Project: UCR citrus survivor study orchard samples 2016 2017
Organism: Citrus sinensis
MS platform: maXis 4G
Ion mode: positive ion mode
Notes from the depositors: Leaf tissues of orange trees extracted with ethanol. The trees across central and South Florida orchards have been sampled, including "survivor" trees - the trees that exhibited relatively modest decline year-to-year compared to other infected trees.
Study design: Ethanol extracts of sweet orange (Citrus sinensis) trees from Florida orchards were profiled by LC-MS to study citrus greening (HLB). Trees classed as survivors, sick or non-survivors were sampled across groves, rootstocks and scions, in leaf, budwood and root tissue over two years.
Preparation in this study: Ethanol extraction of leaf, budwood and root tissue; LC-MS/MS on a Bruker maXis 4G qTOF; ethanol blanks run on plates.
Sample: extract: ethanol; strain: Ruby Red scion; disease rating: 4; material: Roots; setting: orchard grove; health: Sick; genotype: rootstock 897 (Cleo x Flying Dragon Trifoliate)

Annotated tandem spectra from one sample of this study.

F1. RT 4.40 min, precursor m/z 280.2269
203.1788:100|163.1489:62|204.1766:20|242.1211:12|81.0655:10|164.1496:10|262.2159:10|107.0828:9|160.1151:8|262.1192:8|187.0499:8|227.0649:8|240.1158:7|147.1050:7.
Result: The ion is C17H30NO2+. Estimated probability 0.98.
Peaks: 163.1489 C12H19+; 203.1788 C15H23+ (loss of C2H7NO2); 262.2159 C17H28NO+ (loss of H2O)

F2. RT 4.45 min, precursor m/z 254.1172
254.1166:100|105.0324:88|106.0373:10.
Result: The ion is C16H16NO2+. Estimated probability 0.98.
Peaks: 105.0324 C7H5O+; 254.1166 C16H16NO2+ precursor

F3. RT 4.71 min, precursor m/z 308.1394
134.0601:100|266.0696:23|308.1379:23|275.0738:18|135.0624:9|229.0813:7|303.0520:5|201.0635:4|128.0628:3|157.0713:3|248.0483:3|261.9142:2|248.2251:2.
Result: C18H18N3O2+; most likely C18H17N3O2 as [M+H]+. No structure assigned. Estimated probability 0.94.
Structure candidates for C18H17N3O2 [M+H]+, most likely first: Anitrazafen, COc1ccc(-c2nnc(C)nc2-c2ccc(OC)cc2)cc1: 36%; CNc1ccccc1C(=O)NCC(=O)c1c[nH]c2ccccc12 (in silico): 7%; not listed: 57%
Peaks: 134.0601 C8H8NO+; 308.1379 C18H18N3O2+ precursor

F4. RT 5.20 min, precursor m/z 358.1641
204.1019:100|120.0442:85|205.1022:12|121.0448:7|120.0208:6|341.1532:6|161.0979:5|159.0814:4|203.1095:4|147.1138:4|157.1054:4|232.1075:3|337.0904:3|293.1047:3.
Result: The ion is C20H24NO5+. Estimated probability 0.99.
Peaks: 120.0442 C7H6NO+; 204.1019 C12H14NO2+; 205.1022 C16H13+

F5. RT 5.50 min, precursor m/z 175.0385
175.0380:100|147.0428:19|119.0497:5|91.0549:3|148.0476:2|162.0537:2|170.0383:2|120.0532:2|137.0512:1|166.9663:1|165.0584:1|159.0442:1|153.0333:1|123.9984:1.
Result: The ion is C10H7O3+. Estimated probability 1.00.
Peaks: 91.0549 C7H7+ (loss of C3O3); 119.0497 C8H7O+ (loss of C2O2); 147.0428 C9H7O2+ (loss of CO); 175.0380 C10H7O3+ precursor
